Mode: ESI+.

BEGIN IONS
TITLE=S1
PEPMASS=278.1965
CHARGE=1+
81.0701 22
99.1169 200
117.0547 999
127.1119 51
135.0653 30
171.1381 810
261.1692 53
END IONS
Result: Ion C13H28NO5+, likely [M+NH4]+ of C13H24O5; structure open. It comes off at 10.0 min.
Peak formulas, by exact mass: 99.1169 C7H15+ loss of C6H13NO5; 117.0547 C5H9O3+ loss of C8H19NO2; 127.1119 C8H15O+ loss of C5H13NO4; 171.1381 C10H19O2+ loss of C3H9NO3; 261.1692 C13H25O5+ loss of NH3

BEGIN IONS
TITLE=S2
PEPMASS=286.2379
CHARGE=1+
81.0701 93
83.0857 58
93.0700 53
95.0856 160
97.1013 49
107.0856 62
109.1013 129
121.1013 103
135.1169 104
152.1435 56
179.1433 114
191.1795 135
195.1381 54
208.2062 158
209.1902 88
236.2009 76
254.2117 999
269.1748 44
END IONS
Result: Ion C16H32NO3+, likely [M+H]+ of C16H31NO3; structure open. It comes off at 10.0 min.
Peak formulas, by exact mass: 81.0701 C6H9+; 83.0857 C6H11+; 93.0700 C7H9+ loss of C9H23NO3; 95.0856 C7H11+ loss of C9H21NO3; 97.1013 C7H13+ loss of C9H19NO3; 107.0856 C8H11+ loss of C8H21NO3; 109.1013 C8H13+ loss of C8H19NO3; 121.1013 C9H13+ loss of C7H19NO3; 135.1169 C10H15+ loss of C6H17NO3; 152.1435 C10H18N+ loss of C6H14O3; 191.1795 C14H23+ loss of C2H9NO3; 208.2062 C14H26N+ loss of C2H6O3; 209.1902 C14H25O+ loss of C2H7NO2; 236.2009 C15H26NO+ loss of CH6O2; 254.2117 C15H28NO2+ loss of CH4O

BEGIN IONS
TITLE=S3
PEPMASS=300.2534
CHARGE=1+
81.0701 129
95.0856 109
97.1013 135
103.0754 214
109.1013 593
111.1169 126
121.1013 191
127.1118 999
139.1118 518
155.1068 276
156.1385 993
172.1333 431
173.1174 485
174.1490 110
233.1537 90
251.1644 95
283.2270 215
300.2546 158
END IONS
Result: The ion is C17H34NO3+. It comes off at 10.1 min.
Peak formulas, by exact mass: 81.0701 C6H9+; 95.0856 C7H11+; 97.1013 C7H13+; 103.0754 C5H11O2+ loss of C12H23NO; 109.1013 C8H13+ loss of C9H21NO3; 111.1169 C8H15+ loss of C9H19NO3; 121.1013 C9H13+ loss of C8H21NO3; 127.1118 C8H15O+ loss of C9H19NO2; 139.1118 C9H15O+ loss of C8H19NO2; 155.1068 C9H15O2+ loss of C8H19NO; 156.1385 C9H18NO+ loss of C8H16O2; 172.1333 C9H18NO2+ loss of C8H16O; 173.1174 C9H17O3+ loss of C8H17N; 174.1490 C9H20NO2+ loss of C8H14O; 283.2270 C17H31O3+ loss of NH3; 300.2546 C17H34NO3+ precursor

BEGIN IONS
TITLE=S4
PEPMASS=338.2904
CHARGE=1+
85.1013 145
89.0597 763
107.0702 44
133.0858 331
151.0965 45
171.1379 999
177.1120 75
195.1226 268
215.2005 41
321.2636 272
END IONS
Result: Ion C17H40NO5+, likely [M+NH4]+ of C17H36O5; structure open. Likely class: Organooxygen compounds. It comes off at 10.1 min.
Chance of each structure for C17H36O5 [M+NH4]+: 2-[2-[2-(2-nonoxyethoxy)ethoxy]ethoxy]ethanol, CCCCCCCCCOCCOCCOCCOCCO, p=0.34; 2-[2-[2-[2-(7-methyloctoxy)ethoxy]ethoxy]ethoxy]ethanol, CC(C)CCCCCCOCCOCCOCCOCCO, p=0.06; not listed, p=0.60
Peak formulas, by exact mass: 85.1013 C6H13+; 107.0702 C4H11O3+; 151.0965 C6H15O4+ loss of C11H25NO; 171.1379 C10H19O2+ loss of C7H21NO3; 195.1226 C8H19O5+ loss of C9H21N; 321.2636 C17H37O5+ loss of NH3

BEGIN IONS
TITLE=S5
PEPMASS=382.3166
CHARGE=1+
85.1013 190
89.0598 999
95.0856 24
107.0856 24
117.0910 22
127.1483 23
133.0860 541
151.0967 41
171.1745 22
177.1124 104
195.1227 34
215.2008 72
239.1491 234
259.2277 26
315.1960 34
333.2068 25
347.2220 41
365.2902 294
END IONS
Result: Ion C19H44NO6+, likely [M+NH4]+ of C19H40O6; structure open. Likely class: Organooxygen compounds. It comes off at 10.1 min.
Chance of each structure for C19H40O6 [M+NH4]+: 3,6,9,12,15-Pentaoxatetracosan-1-ol, CCCCCCCCCOCCOCCOCCOCCOCCO, p=0.30; CC(C)CCCCCCOCCOCCOCCOCCOCCO, p=0.05; CCCCCC(C)CCOCCOCCOCCOCCOCCO, p=0.03; not listed, p=0.62
Peak formulas, by exact mass: 85.1013 C6H13+; 89.0598 C4H9O2+; 133.0860 C6H13O3+; 151.0967 C6H15O4+; 177.1124 C8H17O4+; 239.1491 C10H23O6+ loss of C9H21N; 365.2902 C19H41O6+ loss of NH3

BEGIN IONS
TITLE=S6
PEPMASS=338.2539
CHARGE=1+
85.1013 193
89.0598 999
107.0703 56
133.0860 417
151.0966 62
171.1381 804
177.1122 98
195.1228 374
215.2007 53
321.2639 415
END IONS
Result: Ion C16H36NO6+, likely [M+NH4]+ of C16H32O6; structure open. It comes off at 10.1 min.
Peak formulas, by exact mass: 85.1013 C6H13+; 89.0598 C4H9O2+; 107.0703 C4H11O3+; 133.0860 C6H13O3+; 151.0966 C6H15O4+ loss of C10H21NO2; 171.1381 C10H19O2+ loss of C6H17NO4; 177.1122 C8H17O4+ loss of C8H19NO2; 195.1228 C8H19O5+ loss of C8H17NO; 215.2007 C13H27O2+ loss of C3H9NO4

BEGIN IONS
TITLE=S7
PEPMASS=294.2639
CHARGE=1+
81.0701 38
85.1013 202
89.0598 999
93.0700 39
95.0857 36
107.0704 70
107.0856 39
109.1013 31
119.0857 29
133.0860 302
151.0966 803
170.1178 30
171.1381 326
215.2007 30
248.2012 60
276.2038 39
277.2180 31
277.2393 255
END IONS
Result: Ion C15H36NO4+, likely [M+NH4]+ of C15H32O4; structure open. It comes off at 10.1 min.
Chance of each structure for C15H32O4 [M+NH4]+: 2-[2-(2-nonoxyethoxy)ethoxy]ethanol, CCCCCCCCCOCCOCCOCCO, p=0.45; 2-[2-[2-(7-methyloctoxy)ethoxy]ethoxy]ethanol, CC(C)CCCCCCOCCOCCOCCO, p=0.04; not listed, p=0.51
Peak formulas, by exact mass: 85.1013 C6H13+; 107.0704 C4H11O3+ loss of C11H25NO; 151.0966 C6H15O4+ loss of C9H21N

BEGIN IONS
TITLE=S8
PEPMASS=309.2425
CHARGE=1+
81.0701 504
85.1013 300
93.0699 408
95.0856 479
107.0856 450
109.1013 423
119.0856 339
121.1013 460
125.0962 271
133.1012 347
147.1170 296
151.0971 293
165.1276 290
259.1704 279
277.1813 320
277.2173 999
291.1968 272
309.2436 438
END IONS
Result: The ion is C19H33O3+. Likely class: Fatty Acyls. It comes off at 10.1 min.
Peak formulas, by exact mass: 81.0701 C6H9+; 85.1013 C6H13+; 93.0699 C7H9+; 95.0856 C7H11+; 107.0856 C8H11+; 109.1013 C8H13+; 119.0856 C9H11+ loss of C10H22O3; 121.1013 C9H13+ loss of C10H20O3; 125.0962 C8H13O+ loss of C11H20O2; 133.1012 C10H13+ loss of C9H20O3; 147.1170 C11H15+ loss of C8H18O3; 165.1276 C11H17O+ loss of C8H16O2; 277.2173 C18H29O2+ loss of CH4O; 309.2436 C19H33O3+ precursor

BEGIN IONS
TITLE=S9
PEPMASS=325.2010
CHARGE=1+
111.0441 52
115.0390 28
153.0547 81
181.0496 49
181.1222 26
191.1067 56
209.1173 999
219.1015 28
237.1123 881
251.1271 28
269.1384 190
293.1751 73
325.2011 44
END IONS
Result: Tentative composition C18H29O5+. It comes off at 10.2 min.
Peak formulas, by exact mass: 111.0441 C6H7O2+; 153.0547 C8H9O3+ loss of C10H20O2; 181.0496 C9H9O4+ loss of C9H20O; 191.1067 C12H15O2+ loss of C6H14O3; 209.1173 C12H17O3+ loss of C6H12O2; 237.1123 C13H17O4+ loss of C5H12O; 269.1384 C14H21O5+ loss of C4H8; 293.1751 C17H25O4+ loss of CH4O; 325.2011 C18H29O5+ precursor

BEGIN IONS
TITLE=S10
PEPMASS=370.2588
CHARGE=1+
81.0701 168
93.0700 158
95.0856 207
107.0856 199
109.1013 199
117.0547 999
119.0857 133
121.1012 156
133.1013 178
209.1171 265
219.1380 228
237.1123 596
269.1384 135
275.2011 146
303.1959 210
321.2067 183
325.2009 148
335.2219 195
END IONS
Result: Ion C20H36NO5+, likely [M+NH4]+ of C20H32O5; structure open. It comes off at 10.2 min.
Peak formulas, by exact mass: 81.0701 C6H9+; 93.0700 C7H9+; 95.0856 C7H11+; 107.0856 C8H11+; 109.1013 C8H13+; 117.0547 C5H9O3+; 119.0857 C9H11+; 121.1012 C9H13+; 133.1013 C10H13+; 209.1171 C12H17O3+ loss of C8H19NO2; 269.1384 C14H21O5+ loss of C6H15N; 275.2011 C18H27O2+ loss of C2H9NO3; 303.1959 C19H27O3+ loss of CH9NO2; 321.2067 C19H29O4+ loss of CH7NO; 325.2009 C18H29O5+ loss of C2H7N; 335.2219 C20H31O4+ loss of H2O + NH3

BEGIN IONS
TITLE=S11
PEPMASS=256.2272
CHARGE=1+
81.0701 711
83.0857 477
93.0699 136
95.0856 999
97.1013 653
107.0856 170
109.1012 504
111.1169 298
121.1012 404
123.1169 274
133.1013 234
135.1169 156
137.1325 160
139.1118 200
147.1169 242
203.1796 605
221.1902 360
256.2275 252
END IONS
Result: The ion is C15H30NO2+. It comes off at 10.2 min.
Peak formulas, by exact mass: 81.0701 C6H9+ loss of C9H21NO2; 83.0857 C6H11+ loss of C9H19NO2; 93.0699 C7H9+ loss of C8H21NO2; 95.0856 C7H11+ loss of C8H19NO2; 97.1013 C7H13+ loss of C8H17NO2; 107.0856 C8H11+ loss of C7H19NO2; 109.1012 C8H13+ loss of C7H17NO2; 111.1169 C8H15+ loss of C7H15NO2; 121.1012 C9H13+ loss of C6H17NO2; 123.1169 C9H15+ loss of C6H15NO2; 133.1013 C10H13+ loss of C5H17NO2; 135.1169 C10H15+ loss of C5H15NO2; 137.1325 C10H17+ loss of C5H13NO2; 139.1118 C9H15O+ loss of C6H15NO; 203.1796 C15H23+ loss of 2 H2O + NH3; 221.1902 C15H25O+ loss of H2O + NH3; 256.2275 C15H30NO2+ precursor

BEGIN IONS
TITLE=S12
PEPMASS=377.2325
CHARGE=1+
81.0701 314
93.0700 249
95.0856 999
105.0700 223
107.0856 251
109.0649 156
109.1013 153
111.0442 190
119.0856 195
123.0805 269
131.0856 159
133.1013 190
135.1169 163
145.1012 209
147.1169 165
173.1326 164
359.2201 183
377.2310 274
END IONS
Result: The ion is C22H33O5+. It comes off at 10.2 min.
Peak formulas, by exact mass: 81.0701 C6H9+; 93.0700 C7H9+; 95.0856 C7H11+; 105.0700 C8H9+; 107.0856 C8H11+; 109.0649 C7H9O+; 109.1013 C8H13+; 111.0442 C6H7O2+; 119.0856 C9H11+; 123.0805 C8H11O+; 131.0856 C10H11+; 133.1013 C10H13+; 135.1169 C10H15+; 145.1012 C11H13+; 147.1169 C11H15+; 173.1326 C13H17+; 377.2310 C22H33O5+ precursor

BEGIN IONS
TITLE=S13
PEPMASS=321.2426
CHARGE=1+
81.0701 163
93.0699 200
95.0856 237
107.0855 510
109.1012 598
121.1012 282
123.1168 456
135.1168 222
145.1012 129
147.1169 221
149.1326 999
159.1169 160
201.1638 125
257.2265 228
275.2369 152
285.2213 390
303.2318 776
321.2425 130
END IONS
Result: The ion is C20H33O3+. It comes off at 10.3 min.
Peak formulas, by exact mass: 81.0701 C6H9+; 93.0699 C7H9+; 95.0856 C7H11+; 107.0855 C8H11+; 109.1012 C8H13+; 121.1012 C9H13+; 123.1168 C9H15+ loss of C11H18O3; 135.1168 C10H15+ loss of C10H18O3; 145.1012 C11H13+ loss of C9H20O3; 147.1169 C11H15+ loss of C9H18O3; 149.1326 C11H17+ loss of C9H16O3; 159.1169 C12H15+ loss of C8H18O3; 201.1638 C15H21+ loss of C5H12O3; 257.2265 C19H29+ loss of CH2O2 + H2O; 275.2369 C19H31O+ loss of CH2O2; 285.2213 C20H29O+ loss of 2 H2O; 303.2318 C20H31O2+ loss of H2O; 321.2425 C20H33O3+ precursor

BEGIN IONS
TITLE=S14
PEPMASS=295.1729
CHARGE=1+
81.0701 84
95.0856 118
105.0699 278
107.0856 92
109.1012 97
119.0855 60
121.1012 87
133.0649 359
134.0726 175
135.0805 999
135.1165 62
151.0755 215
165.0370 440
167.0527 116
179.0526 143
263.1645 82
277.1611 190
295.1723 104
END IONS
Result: The ion is C17H27O2S+. It comes off at 10.3 min.
Peak formulas, by exact mass: 81.0701 C6H9+; 95.0856 C7H11+; 105.0699 C8H9+ loss of C9H18O2S; 107.0856 C8H11+ loss of C9H16O2S; 109.1012 C8H13+ loss of C9H14O2S; 119.0855 C9H11+ loss of C8H16O2S; 121.1012 C9H13+ loss of C8H14O2S; 133.0649 C9H9O+ loss of C8H18OS; 134.0726 C9H10O+•; 135.0805 C9H11O+ loss of C8H16OS; 135.1165 C10H15+ loss of C7H12O2S; 151.0755 C9H11O2+ loss of C8H16S; 165.0370 C9H9OS+ loss of C8H18O; 167.0527 C9H11OS+ loss of C8H16O; 179.0526 C10H11OS+ loss of C7H16O; 295.1723 C17H27O2S+ precursor

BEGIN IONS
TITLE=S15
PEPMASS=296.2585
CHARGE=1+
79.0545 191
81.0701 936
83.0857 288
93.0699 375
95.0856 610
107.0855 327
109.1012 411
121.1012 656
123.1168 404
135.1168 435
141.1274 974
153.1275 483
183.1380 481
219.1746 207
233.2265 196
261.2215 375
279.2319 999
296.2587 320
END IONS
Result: The ion is C18H34NO2+. It comes off at 10.3 min.
Peak formulas, by exact mass: 79.0545 C6H7+; 81.0701 C6H9+; 83.0857 C6H11+; 93.0699 C7H9+; 95.0856 C7H11+; 107.0855 C8H11+ loss of C10H23NO2; 109.1012 C8H13+ loss of C10H21NO2; 121.1012 C9H13+ loss of C9H21NO2; 123.1168 C9H15+ loss of C9H19NO2; 135.1168 C10H15+ loss of C8H19NO2; 141.1274 C9H17O+ loss of C9H17NO; 153.1275 C10H17O+ loss of C8H17NO; 183.1380 C11H19O2+ loss of C7H15N; 219.1746 C15H23O+ loss of C3H11NO; 233.2265 C17H29+ loss of CH5NO2; 261.2215 C18H29O+ loss of H2O + NH3; 279.2319 C18H31O2+ loss of NH3; 296.2587 C18H34NO2+ precursor

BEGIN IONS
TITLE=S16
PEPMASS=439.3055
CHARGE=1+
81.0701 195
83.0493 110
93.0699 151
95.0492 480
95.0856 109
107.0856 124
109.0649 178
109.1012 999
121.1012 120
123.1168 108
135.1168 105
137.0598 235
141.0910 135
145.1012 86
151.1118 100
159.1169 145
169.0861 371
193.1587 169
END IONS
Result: The ion is C25H43O6+. It comes off at 10.4 min.
Peak formulas, by exact mass: 81.0701 C6H9+; 83.0493 C5H7O+; 93.0699 C7H9+; 95.0492 C6H7O+; 95.0856 C7H11+; 107.0856 C8H11+; 109.0649 C7H9O+; 109.1012 C8H13+; 121.1012 C9H13+; 123.1168 C9H15+; 135.1168 C10H15+; 137.0598 C8H9O2+; 141.0910 C8H13O2+; 145.1012 C11H13+; 151.1118 C10H15O+; 159.1169 C12H15+; 169.0861 C9H13O3+; 193.1587 C13H21O+

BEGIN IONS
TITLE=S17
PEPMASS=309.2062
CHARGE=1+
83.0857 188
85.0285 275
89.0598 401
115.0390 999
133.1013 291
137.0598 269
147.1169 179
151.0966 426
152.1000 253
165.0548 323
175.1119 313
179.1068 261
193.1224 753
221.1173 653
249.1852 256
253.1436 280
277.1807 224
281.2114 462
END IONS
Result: The ion is C18H29O4+. It comes off at 10.4 min.
Peak formulas, by exact mass: 83.0857 C6H11+; 85.0285 C4H5O2+; 115.0390 C5H7O3+ loss of C13H22O; 133.1013 C10H13+ loss of C8H16O4; 137.0598 C8H9O2+ loss of C10H20O2; 147.1169 C11H15+ loss of C7H14O4; 151.0966 C6H15O4+ loss of C12H14; 165.0548 C9H9O3+ loss of C9H20O; 175.1119 C12H15O+ loss of C6H14O3; 179.1068 C11H15O2+ loss of C7H14O2; 193.1224 C12H17O2+ loss of C6H12O2; 221.1173 C13H17O3+ loss of C5H12O; 249.1852 C16H25O2+ loss of C2H4O2; 253.1436 C14H21O4+ loss of C4H8; 277.1807 C17H25O3+ loss of CH4O; 281.2114 C17H29O3+ loss of CO

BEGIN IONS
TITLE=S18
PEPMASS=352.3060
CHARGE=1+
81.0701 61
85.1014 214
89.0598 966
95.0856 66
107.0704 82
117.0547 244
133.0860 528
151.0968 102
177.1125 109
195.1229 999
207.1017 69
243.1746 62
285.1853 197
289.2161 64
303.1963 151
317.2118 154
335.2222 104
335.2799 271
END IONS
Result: Ion C18H42NO5+, likely [M+NH4]+ of C18H38O5; structure open. Likely class: Organooxygen compounds. It comes off at 10.4 min.
Chance of each structure for C18H38O5 [M+NH4]+: 2-[2-[2-(2-decoxyethoxy)ethoxy]ethoxy]ethanol, CCCCCCCCCCOCCOCCOCCOCCO, p=0.37; 2-[2-[2-[2-(8-methylnonoxy)ethoxy]ethoxy]ethoxy]ethanol, CC(C)CCCCCCCOCCOCCOCCOCCO, p=0.05; not listed, p=0.58
Peak formulas, by exact mass: 81.0701 C6H9+; 85.1014 C6H13+; 95.0856 C7H11+; 107.0704 C4H11O3+; 117.0547 C5H9O3+; 151.0968 C6H15O4+; 195.1229 C8H19O5+ loss of C10H23N; 335.2799 C18H39O5+ loss of NH3

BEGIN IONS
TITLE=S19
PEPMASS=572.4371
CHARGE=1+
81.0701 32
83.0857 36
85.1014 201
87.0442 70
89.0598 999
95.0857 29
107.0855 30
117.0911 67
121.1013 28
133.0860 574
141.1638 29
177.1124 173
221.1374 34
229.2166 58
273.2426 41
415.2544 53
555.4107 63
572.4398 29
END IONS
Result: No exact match. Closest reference: Polidocanol, CCCCCCCCCCCCOCCOCCOCCOCCOCCOCCOCCOCCOCCO ([M+NH4]+ 600.4681), shifted by -28.0313 (-C2H4). So [M+NH4]+ of C28H58O10. The link is tentative. It comes off at 10.4 min.
Peak formulas, by exact mass: 83.0857 C6H11+; 85.1014 C6H13+; 87.0442 C4H7O2+; 89.0598 C4H9O2+; 117.0911 C6H13O2+; 133.0860 C6H13O3+; 141.1638 C10H21+; 177.1124 C8H17O4+; 229.2166 C14H29O2+; 273.2426 C16H33O3+; 415.2544 C18H39O10+ loss of C10H23N; 555.4107 C28H59O10+ loss of NH3; 572.4398 C28H62NO10+ precursor

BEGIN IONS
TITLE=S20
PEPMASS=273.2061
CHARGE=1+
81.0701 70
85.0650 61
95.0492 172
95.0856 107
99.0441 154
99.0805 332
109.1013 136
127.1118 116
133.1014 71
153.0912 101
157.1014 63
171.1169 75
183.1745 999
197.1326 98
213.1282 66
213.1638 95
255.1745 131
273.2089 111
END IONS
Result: Ion C15H29O4+, likely [M+H]+ of C15H28O4; structure open. It comes off at 10.4 min.
Peak formulas, by exact mass: 81.0701 C6H9+ loss of C9H20O4; 85.0650 C5H9O+ loss of C10H20O3; 95.0492 C6H7O+ loss of C9H22O3; 95.0856 C7H11+ loss of C8H18O4; 99.0441 C5H7O2+ loss of C10H22O2; 99.0805 C6H11O+ loss of C9H18O3; 109.1013 C8H13+ loss of C7H16O4; 127.1118 C8H15O+ loss of C7H14O3; 133.1014 C10H13+ loss of C5H16O4; 157.1014 C12H13+ loss of C3H16O4; 171.1169 C13H15+ loss of C2H14O4; 183.1745 C12H23O+ loss of C3H6O3; 273.2089 C15H29O4+ precursor

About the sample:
Source given for the study: environmental samples
MS platform: Q Exactive
Study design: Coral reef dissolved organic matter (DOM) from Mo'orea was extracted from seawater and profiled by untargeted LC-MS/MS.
Material: seawater DOM (PPL extract)
Setting: coral reef, Mo'orea
Method: Q Exactive LC-MS/MS, PPL extract
Title: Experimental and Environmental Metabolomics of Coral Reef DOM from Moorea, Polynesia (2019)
